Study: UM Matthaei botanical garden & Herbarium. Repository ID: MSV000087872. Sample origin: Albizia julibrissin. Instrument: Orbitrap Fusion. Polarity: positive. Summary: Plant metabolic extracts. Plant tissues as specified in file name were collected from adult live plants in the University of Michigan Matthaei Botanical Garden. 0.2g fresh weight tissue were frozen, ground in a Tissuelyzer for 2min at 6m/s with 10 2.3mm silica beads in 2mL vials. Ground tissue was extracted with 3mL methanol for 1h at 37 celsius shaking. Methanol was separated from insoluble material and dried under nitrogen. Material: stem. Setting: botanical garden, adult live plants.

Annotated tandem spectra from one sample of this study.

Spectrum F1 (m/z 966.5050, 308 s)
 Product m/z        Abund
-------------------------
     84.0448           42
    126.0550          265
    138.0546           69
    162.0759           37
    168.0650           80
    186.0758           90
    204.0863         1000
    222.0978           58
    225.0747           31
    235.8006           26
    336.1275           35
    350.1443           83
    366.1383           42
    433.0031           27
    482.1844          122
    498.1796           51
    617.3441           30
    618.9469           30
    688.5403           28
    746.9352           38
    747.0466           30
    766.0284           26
No confident match or formula.

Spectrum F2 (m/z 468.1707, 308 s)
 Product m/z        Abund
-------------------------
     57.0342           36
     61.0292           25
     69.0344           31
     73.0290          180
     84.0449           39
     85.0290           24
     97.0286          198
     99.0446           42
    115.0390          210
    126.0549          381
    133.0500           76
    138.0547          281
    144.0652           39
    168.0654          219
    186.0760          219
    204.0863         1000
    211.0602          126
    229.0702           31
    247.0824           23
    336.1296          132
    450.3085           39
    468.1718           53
Composition C18H30NO13+; not identified further.
Peak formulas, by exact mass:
- m/z 73.0290 C3H5O2+
- m/z 97.0286 C5H5O2+
- m/z 99.0446 C5H7O2+
- m/z 115.0390 C5H7O3+
- m/z 126.0549 C6H8NO2+
- m/z 133.0500 C5H9O4+
- m/z 138.0547 C7H8NO2+
- m/z 168.0654 C8H10NO3+
- m/z 186.0760 C8H12NO4+
- m/z 204.0863 C8H14NO5+
- m/z 211.0602 C10H11O5+
- m/z 336.1296 C13H22NO9+
- m/z 468.1718 precursor

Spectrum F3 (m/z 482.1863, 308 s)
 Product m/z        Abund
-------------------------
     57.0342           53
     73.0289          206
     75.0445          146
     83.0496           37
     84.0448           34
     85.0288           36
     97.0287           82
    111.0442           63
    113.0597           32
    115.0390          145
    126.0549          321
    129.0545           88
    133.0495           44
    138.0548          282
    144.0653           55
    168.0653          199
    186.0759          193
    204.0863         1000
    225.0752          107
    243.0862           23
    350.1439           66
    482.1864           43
Level 3: related to the [M+H-H2O]+ ion of Glycan Le-A Trisaccharide, CC(=O)NC1C(O)OC(CO)C(OC2OC(C)C(O)C(O)C2O)C1OC1OC(CO)C(O)C(O)C1O, with -CH2O (-30.0106 Da). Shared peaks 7, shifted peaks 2. That gives C19H32NO13+. The formula is firmer than the structure.
Peak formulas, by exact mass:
- m/z 97.0287 C5H5O2+
- m/z 111.0442 C6H7O2+
- m/z 115.0390 C5H7O3+
- m/z 126.0549 C6H8NO2+
- m/z 138.0548 C7H8NO2+
- m/z 144.0653 C6H10NO3+
- m/z 168.0653 C8H10NO3+
- m/z 186.0759 C8H12NO4+
- m/z 204.0863 C8H14NO5+
- m/z 482.1864 precursor

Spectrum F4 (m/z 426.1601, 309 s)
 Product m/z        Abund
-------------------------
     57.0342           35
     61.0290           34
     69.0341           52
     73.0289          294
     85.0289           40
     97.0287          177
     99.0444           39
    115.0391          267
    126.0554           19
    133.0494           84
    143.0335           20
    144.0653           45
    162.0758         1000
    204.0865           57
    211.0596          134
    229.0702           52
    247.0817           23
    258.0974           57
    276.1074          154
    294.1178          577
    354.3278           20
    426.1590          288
Composition C16H28NO12+; not identified further.
Peak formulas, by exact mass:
- m/z 69.0341 C4H5O+
- m/z 73.0289 C3H5O2+
- m/z 85.0289 C4H5O2+
- m/z 97.0287 C5H5O2+
- m/z 115.0391 C5H7O3+
- m/z 133.0494 C5H9O4+
- m/z 144.0653 C6H10NO3+
- m/z 162.0758 C6H12NO4+
- m/z 204.0865 C8H14NO5+
- m/z 211.0596 C10H11O5+
- m/z 229.0702 C10H13O6+
- m/z 258.0974 C11H16NO6+
- m/z 276.1074 C11H18NO7+
- m/z 294.1178 C11H20NO8+
- m/z 426.1590 precursor

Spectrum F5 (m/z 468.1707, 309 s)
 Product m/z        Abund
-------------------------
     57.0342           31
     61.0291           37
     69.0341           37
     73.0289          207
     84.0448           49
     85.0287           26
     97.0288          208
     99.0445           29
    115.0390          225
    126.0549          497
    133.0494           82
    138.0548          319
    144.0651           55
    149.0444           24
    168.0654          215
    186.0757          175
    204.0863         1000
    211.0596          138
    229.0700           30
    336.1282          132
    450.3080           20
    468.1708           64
Composition C18H30NO13+; not identified further. Likely class: Organooxygen compounds.
Peak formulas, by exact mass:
- m/z 73.0289 C3H5O2+
- m/z 84.0448 C4H6NO+
- m/z 97.0288 C5H5O2+
- m/z 115.0390 C5H7O3+
- m/z 126.0549 C6H8NO2+
- m/z 133.0494 C5H9O4+
- m/z 138.0548 C7H8NO2+
- m/z 144.0651 C6H10NO3+
- m/z 168.0654 C8H10NO3+
- m/z 186.0757 C8H12NO4+
- m/z 204.0863 C8H14NO5+
- m/z 211.0596 C10H11O5+
- m/z 336.1282 C13H22NO9+
- m/z 468.1708 precursor

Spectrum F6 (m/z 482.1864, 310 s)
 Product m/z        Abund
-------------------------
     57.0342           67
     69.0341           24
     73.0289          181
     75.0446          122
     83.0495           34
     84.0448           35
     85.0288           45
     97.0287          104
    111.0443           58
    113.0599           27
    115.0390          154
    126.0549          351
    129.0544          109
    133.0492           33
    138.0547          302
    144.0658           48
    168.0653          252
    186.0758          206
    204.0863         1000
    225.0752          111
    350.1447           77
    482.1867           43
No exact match. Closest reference: Glycan Le-A Trisaccharide, CC(=O)NC1C(O)OC(CO)C(OC2OC(C)C(O)C(O)C2O)C1OC1OC(CO)C(O)C(O)C1O ([M+H-H2O]+ 512.1974), shifted by -30.0106 (-CH2O). (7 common, 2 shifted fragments) That gives C19H32NO13+. Treat the relationship as a lead only.
Peak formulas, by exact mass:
- m/z 97.0287 C5H5O2+
- m/z 111.0443 C6H7O2+
- m/z 115.0390 C5H7O3+
- m/z 126.0549 C6H8NO2+
- m/z 138.0547 C7H8NO2+
- m/z 144.0658 C6H10NO3+
- m/z 168.0653 C8H10NO3+
- m/z 186.0758 C8H12NO4+
- m/z 204.0863 C8H14NO5+
- m/z 482.1867 precursor

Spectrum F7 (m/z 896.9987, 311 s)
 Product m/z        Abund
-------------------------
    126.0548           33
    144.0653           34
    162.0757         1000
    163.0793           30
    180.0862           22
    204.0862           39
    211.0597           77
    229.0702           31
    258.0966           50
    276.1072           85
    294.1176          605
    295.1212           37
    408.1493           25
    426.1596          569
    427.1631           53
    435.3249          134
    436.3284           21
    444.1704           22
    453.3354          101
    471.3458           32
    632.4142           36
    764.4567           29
No confident match or formula.

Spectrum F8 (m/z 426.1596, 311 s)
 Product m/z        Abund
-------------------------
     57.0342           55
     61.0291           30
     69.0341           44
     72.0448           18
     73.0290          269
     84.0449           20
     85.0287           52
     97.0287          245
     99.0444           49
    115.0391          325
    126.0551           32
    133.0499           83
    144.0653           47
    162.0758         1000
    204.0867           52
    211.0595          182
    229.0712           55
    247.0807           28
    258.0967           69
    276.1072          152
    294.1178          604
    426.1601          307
Composition C16H28NO12+; not identified further.
Peak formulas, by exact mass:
- m/z 57.0342 C3H5O+
- m/z 69.0341 C4H5O+
- m/z 73.0290 C3H5O2+
- m/z 85.0287 C4H5O2+
- m/z 97.0287 C5H5O2+
- m/z 99.0444 C5H7O2+
- m/z 115.0391 C5H7O3+
- m/z 133.0499 C5H9O4+
- m/z 144.0653 C6H10NO3+
- m/z 162.0758 C6H12NO4+
- m/z 204.0867 C8H14NO5+
- m/z 211.0595 C10H11O5+
- m/z 229.0712 C10H13O6+
- m/z 258.0967 C11H16NO6+
- m/z 276.1072 C11H18NO7+
- m/z 294.1178 C11H20NO8+
- m/z 426.1601 precursor

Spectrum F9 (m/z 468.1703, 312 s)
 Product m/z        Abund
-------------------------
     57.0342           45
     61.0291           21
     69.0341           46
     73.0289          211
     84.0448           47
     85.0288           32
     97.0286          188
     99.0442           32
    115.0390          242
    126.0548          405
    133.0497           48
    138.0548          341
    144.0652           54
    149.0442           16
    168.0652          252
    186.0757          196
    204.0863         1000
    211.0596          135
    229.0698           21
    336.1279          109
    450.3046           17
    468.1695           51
Composition C18H30NO13+; not identified further. Likely class: Organooxygen compounds.
Peak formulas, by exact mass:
- m/z 57.0342 C3H5O+
- m/z 69.0341 C4H5O+
- m/z 73.0289 C3H5O2+
- m/z 84.0448 C4H6NO+
- m/z 97.0286 C5H5O2+
- m/z 115.0390 C5H7O3+
- m/z 126.0548 C6H8NO2+
- m/z 133.0497 C5H9O4+
- m/z 138.0548 C7H8NO2+
- m/z 144.0652 C6H10NO3+
- m/z 168.0652 C8H10NO3+
- m/z 186.0757 C8H12NO4+
- m/z 204.0863 C8H14NO5+
- m/z 211.0596 C10H11O5+
- m/z 336.1279 C13H22NO9+
- m/z 468.1695 precursor
Possible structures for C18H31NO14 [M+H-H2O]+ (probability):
- CC(=O)NC1C(O)OC(COC2OCC(O)C(O)C2OC2OCC(O)C(O)C2O)C(O)C1O 0.27
- CC(=O)NC1C(O)OC(COC2OCC(OC3OCC(O)C(O)C3O)C(O)C2O)C(O)C1O (in silico) 0.03
- other 0.70

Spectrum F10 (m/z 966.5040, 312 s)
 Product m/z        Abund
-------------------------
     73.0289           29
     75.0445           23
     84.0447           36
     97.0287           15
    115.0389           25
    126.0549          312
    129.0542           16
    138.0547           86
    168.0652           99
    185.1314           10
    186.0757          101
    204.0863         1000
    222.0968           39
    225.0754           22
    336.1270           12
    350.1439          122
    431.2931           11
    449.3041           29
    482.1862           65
No confident match or formula.

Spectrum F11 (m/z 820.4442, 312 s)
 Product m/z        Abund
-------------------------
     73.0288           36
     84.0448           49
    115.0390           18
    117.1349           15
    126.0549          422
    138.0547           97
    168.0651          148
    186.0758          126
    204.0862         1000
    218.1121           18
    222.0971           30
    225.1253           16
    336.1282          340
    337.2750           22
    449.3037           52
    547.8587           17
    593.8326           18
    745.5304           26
No annotation.

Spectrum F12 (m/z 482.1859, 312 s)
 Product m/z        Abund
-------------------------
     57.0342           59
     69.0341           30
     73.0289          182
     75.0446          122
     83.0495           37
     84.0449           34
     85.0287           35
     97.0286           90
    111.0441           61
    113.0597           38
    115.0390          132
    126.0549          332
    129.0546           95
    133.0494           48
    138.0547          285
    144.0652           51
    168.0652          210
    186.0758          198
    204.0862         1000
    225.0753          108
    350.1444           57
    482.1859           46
Level 3: related to the [M+H-H2O]+ ion of Glycan Le-A Trisaccharide, CC(=O)NC1C(O)OC(CO)C(OC2OC(C)C(O)C(O)C2O)C1OC1OC(CO)C(O)C(O)C1O, with -CH2O (-30.0106 Da). 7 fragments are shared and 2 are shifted. Ion formula C19H32NO13+. Treat the relationship as a lead only.
Peak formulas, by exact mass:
- m/z 97.0286 C5H5O2+
- m/z 111.0441 C6H7O2+
- m/z 115.0390 C5H7O3+
- m/z 126.0549 C6H8NO2+
- m/z 138.0547 C7H8NO2+
- m/z 144.0652 C6H10NO3+
- m/z 168.0652 C8H10NO3+
- m/z 186.0758 C8H12NO4+
- m/z 204.0862 C8H14NO5+
- m/z 482.1859 precursor

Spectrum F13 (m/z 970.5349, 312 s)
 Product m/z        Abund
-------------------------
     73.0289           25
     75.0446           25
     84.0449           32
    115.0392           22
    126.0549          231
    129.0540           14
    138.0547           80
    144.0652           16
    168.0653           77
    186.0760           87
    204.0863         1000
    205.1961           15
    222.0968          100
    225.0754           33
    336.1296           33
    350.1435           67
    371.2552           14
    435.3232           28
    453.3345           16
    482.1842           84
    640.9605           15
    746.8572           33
Likely formula C49H79NO18 ([M+H]+, ion C49H80NO18+).
Peak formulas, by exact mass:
- m/z 126.0549 C6H8NO2+
- m/z 138.0547 C7H8NO2+
- m/z 168.0653 C8H10NO3+
- m/z 186.0760 C8H12NO4+
- m/z 204.0863 C8H14NO5+
- m/z 222.0968 C8H16NO6+
- m/z 350.1435 C14H24NO9+

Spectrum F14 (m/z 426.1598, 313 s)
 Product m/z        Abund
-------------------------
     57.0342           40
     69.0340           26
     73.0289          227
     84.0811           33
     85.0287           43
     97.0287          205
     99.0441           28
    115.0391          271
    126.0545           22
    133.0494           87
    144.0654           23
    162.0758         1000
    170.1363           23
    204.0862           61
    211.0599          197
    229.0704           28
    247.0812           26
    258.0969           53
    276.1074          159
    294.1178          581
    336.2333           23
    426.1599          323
Composition C16H28NO12+; not identified further.
Peak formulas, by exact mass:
- m/z 57.0342 C3H5O+
- m/z 73.0289 C3H5O2+
- m/z 85.0287 C4H5O2+
- m/z 97.0287 C5H5O2+
- m/z 115.0391 C5H7O3+
- m/z 133.0494 C5H9O4+
- m/z 162.0758 C6H12NO4+
- m/z 204.0862 C8H14NO5+
- m/z 211.0599 C10H11O5+
- m/z 258.0969 C11H16NO6+
- m/z 276.1074 C11H18NO7+
- m/z 294.1178 C11H20NO8+
- m/z 426.1599 precursor

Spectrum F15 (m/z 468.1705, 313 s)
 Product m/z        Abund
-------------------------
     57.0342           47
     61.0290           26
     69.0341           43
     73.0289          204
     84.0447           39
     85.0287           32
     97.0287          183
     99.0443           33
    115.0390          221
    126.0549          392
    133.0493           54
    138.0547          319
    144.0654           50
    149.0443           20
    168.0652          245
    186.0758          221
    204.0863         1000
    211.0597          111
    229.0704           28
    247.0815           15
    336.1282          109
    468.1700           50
Composition C18H30NO13+; not identified further. Likely class: Organooxygen compounds.
Peak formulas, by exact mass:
- m/z 57.0342 C3H5O+
- m/z 69.0341 C4H5O+
- m/z 73.0289 C3H5O2+
- m/z 97.0287 C5H5O2+
- m/z 115.0390 C5H7O3+
- m/z 126.0549 C6H8NO2+
- m/z 133.0493 C5H9O4+
- m/z 138.0547 C7H8NO2+
- m/z 144.0654 C6H10NO3+
- m/z 168.0652 C8H10NO3+
- m/z 186.0758 C8H12NO4+
- m/z 204.0863 C8H14NO5+
- m/z 211.0597 C10H11O5+
- m/z 336.1282 C13H22NO9+
- m/z 468.1700 precursor

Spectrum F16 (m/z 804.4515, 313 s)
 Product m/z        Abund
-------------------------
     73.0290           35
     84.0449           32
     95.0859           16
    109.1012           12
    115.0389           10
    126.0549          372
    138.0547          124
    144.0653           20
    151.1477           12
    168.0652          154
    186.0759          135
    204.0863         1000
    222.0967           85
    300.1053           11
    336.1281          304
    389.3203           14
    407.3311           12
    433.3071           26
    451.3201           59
No confident match or formula.

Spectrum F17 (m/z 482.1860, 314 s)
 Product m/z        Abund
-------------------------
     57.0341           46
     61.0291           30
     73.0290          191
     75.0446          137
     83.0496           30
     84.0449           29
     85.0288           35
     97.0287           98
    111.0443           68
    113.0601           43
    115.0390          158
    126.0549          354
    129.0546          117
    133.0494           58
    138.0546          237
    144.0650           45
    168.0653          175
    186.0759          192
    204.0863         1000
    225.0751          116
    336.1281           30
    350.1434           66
Composition C19H32NO13+; not identified further. Likely class: Organooxygen compounds.
Peak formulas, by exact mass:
- m/z 57.0341 C3H5O+
- m/z 73.0290 C3H5O2+
- m/z 75.0446 C3H7O2+
- m/z 97.0287 C5H5O2+
- m/z 111.0443 C6H7O2+
- m/z 113.0601 C6H9O2+
- m/z 115.0390 C5H7O3+
- m/z 126.0549 C6H8NO2+
- m/z 129.0546 C6H9O3+
- m/z 133.0494 C5H9O4+
- m/z 138.0546 C7H8NO2+
- m/z 144.0650 C6H10NO3+
- m/z 168.0653 C8H10NO3+
- m/z 186.0759 C8H12NO4+
- m/z 204.0863 C8H14NO5+
- m/z 225.0751 C11H13O5+
- m/z 350.1434 C14H24NO9+

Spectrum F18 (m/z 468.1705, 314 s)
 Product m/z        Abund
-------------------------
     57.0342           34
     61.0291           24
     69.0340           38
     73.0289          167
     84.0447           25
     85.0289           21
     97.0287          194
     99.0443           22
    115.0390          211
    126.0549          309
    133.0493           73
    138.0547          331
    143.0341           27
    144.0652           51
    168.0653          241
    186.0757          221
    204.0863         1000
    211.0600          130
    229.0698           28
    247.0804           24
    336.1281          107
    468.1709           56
Composition C18H30NO13+; not identified further.
Peak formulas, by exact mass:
- m/z 73.0289 C3H5O2+
- m/z 97.0287 C5H5O2+
- m/z 115.0390 C5H7O3+
- m/z 126.0549 C6H8NO2+
- m/z 133.0493 C5H9O4+
- m/z 138.0547 C7H8NO2+
- m/z 144.0652 C6H10NO3+
- m/z 168.0653 C8H10NO3+
- m/z 186.0757 C8H12NO4+
- m/z 204.0863 C8H14NO5+
- m/z 211.0600 C10H11O5+
- m/z 336.1281 C13H22NO9+
- m/z 468.1709 precursor

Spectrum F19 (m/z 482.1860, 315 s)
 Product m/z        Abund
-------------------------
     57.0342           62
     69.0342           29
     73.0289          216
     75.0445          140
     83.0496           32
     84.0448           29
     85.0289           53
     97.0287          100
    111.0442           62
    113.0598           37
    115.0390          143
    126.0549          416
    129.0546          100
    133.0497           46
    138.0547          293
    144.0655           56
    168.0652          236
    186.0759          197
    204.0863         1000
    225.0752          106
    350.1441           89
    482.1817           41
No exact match. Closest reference: Glycan Le-A Trisaccharide, CC(=O)NC1C(O)OC(CO)C(OC2OC(C)C(O)C(O)C2O)C1OC1OC(CO)C(O)C(O)C1O ([M+H-H2O]+ 512.1974), shifted by -30.0106 (-CH2O). 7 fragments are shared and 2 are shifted. That gives C19H32NO13+. The scaffold is a hypothesis.
Peak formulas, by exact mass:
- m/z 97.0287 C5H5O2+
- m/z 111.0442 C6H7O2+
- m/z 115.0390 C5H7O3+
- m/z 126.0549 C6H8NO2+
- m/z 138.0547 C7H8NO2+
- m/z 144.0655 C6H10NO3+
- m/z 168.0652 C8H10NO3+
- m/z 186.0759 C8H12NO4+
- m/z 204.0863 C8H14NO5+
- m/z 482.1817 precursor

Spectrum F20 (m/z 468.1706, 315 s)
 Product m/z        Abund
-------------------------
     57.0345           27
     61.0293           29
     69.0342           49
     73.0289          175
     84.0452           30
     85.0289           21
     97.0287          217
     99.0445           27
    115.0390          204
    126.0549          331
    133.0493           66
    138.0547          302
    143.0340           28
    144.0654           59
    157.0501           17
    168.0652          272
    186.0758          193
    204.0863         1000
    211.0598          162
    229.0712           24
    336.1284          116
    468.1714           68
Composition C18H30NO13+; not identified further. Likely class: Organooxygen compounds.
Peak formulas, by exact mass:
- m/z 69.0342 C4H5O+
- m/z 73.0289 C3H5O2+
- m/z 97.0287 C5H5O2+
- m/z 115.0390 C5H7O3+
- m/z 126.0549 C6H8NO2+
- m/z 133.0493 C5H9O4+
- m/z 138.0547 C7H8NO2+
- m/z 144.0654 C6H10NO3+
- m/z 168.0652 C8H10NO3+
- m/z 186.0758 C8H12NO4+
- m/z 204.0863 C8H14NO5+
- m/z 211.0598 C10H11O5+
- m/z 336.1284 C13H22NO9+
- m/z 468.1714 precursor

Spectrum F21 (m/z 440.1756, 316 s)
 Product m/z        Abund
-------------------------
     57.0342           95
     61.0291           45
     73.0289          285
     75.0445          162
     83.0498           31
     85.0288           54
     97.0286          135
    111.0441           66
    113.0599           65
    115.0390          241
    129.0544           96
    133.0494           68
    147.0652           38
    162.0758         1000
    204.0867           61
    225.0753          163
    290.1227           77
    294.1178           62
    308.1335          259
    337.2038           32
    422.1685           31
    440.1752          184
Composition C17H30NO12+; not identified further. Likely class: Organooxygen compounds.
Peak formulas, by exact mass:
- m/z 57.0342 C3H5O+
- m/z 61.0291 C2H5O2+
- m/z 73.0289 C3H5O2+
- m/z 75.0445 C3H7O2+
- m/z 85.0288 C4H5O2+
- m/z 97.0286 C5H5O2+
- m/z 111.0441 C6H7O2+
- m/z 113.0599 C6H9O2+
- m/z 115.0390 C5H7O3+
- m/z 129.0544 C6H9O3+
- m/z 133.0494 C5H9O4+
- m/z 162.0758 C6H12NO4+
- m/z 204.0867 C8H14NO5+
- m/z 225.0753 C11H13O5+
- m/z 290.1227 C12H20NO7+
- m/z 294.1178 C11H20NO8+
- m/z 308.1335 C12H22NO8+
- m/z 440.1752 precursor

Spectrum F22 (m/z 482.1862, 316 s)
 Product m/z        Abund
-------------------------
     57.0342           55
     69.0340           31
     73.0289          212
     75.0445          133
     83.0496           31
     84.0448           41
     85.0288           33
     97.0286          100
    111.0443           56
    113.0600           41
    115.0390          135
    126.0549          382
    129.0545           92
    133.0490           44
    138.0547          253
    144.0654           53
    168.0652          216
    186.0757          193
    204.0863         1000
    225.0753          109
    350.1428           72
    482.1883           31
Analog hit: Glycan Le-A Trisaccharide | CC(=O)NC1C(O)OC(CO)C(OC2OC(C)C(O)C(O)C2O)C1OC1OC(CO)C(O)C(O)C1O | [M+H-H2O]+ | delta -30.0106 | -CH2O. 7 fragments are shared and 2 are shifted. That gives C19H32NO13+. The scaffold is a hypothesis.
Peak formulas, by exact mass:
- m/z 97.0286 C5H5O2+
- m/z 111.0443 C6H7O2+
- m/z 115.0390 C5H7O3+
- m/z 126.0549 C6H8NO2+
- m/z 138.0547 C7H8NO2+
- m/z 144.0654 C6H10NO3+
- m/z 168.0652 C8H10NO3+
- m/z 186.0757 C8H12NO4+
- m/z 204.0863 C8H14NO5+
- m/z 482.1883 precursor

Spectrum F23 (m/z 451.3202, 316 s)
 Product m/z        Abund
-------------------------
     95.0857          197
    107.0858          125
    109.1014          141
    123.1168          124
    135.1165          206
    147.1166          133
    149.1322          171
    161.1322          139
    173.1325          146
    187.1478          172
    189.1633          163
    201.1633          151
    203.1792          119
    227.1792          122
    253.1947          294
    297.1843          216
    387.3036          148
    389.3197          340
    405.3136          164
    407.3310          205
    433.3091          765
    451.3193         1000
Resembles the [M+H-H2O]+ spectrum of Maslinic acid (CC1(C)CCC2(C(=O)O)CCC3(C)C(=CCC4C5(C)CC(O)C(O)C(C)(C)C5CCC43C)C2C1, m/z 455.3520); the precursor differs by -H4. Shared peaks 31, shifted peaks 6. That gives C30H43O3+. The scaffold is a hypothesis.
Peak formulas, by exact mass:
- m/z 95.0857 C7H11+
- m/z 107.0858 C8H11+
- m/z 109.1014 C8H13+
- m/z 123.1168 C9H15+
- m/z 135.1165 C10H15+
- m/z 147.1166 C11H15+
- m/z 149.1322 C11H17+
- m/z 161.1322 C12H17+
- m/z 173.1325 C13H17+
- m/z 187.1478 C14H19+
- m/z 189.1633 C14H21+
- m/z 201.1633 C15H21+
- m/z 203.1792 C15H23+
- m/z 227.1792 C17H23+
- m/z 297.1843 C20H25O2+
- m/z 387.3036 C29H39+
- m/z 405.3136 C29H41O+
- m/z 433.3091 C30H41O2+
- m/z 451.3193 precursor

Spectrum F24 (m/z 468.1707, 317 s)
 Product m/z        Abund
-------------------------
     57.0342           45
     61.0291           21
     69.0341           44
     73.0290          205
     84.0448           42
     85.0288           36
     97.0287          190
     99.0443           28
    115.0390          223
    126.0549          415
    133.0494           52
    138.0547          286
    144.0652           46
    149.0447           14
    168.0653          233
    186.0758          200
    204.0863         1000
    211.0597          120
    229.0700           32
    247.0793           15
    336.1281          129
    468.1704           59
Composition C18H30NO13+; not identified further.
Peak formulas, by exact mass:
- m/z 57.0342 C3H5O+
- m/z 69.0341 C4H5O+
- m/z 73.0290 C3H5O2+
- m/z 84.0448 C4H6NO+
- m/z 97.0287 C5H5O2+
- m/z 115.0390 C5H7O3+
- m/z 126.0549 C6H8NO2+
- m/z 133.0494 C5H9O4+
- m/z 138.0547 C7H8NO2+
- m/z 144.0652 C6H10NO3+
- m/z 168.0653 C8H10NO3+
- m/z 186.0758 C8H12NO4+
- m/z 204.0863 C8H14NO5+
- m/z 211.0597 C10H11O5+
- m/z 336.1281 C13H22NO9+
- m/z 468.1704 precursor

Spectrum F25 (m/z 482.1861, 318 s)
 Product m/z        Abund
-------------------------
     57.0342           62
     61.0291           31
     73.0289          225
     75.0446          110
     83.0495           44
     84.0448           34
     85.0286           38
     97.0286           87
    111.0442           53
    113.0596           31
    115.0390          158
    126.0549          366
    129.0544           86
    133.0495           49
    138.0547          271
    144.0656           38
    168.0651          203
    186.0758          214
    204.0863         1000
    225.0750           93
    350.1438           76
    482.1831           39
Level 3: related to the [M+H-H2O]+ ion of Glycan Le-A Trisaccharide, CC(=O)NC1C(O)OC(CO)C(OC2OC(C)C(O)C(O)C2O)C1OC1OC(CO)C(O)C(O)C1O, with -CH2O (-30.0106 Da). 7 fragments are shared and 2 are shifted. That gives C19H32NO13+. The formula is firmer than the structure.
Peak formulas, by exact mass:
- m/z 97.0286 C5H5O2+
- m/z 111.0442 C6H7O2+
- m/z 115.0390 C5H7O3+
- m/z 126.0549 C6H8NO2+
- m/z 138.0547 C7H8NO2+
- m/z 144.0656 C6H10NO3+
- m/z 168.0651 C8H10NO3+
- m/z 186.0758 C8H12NO4+
- m/z 204.0863 C8H14NO5+
- m/z 482.1831 precursor
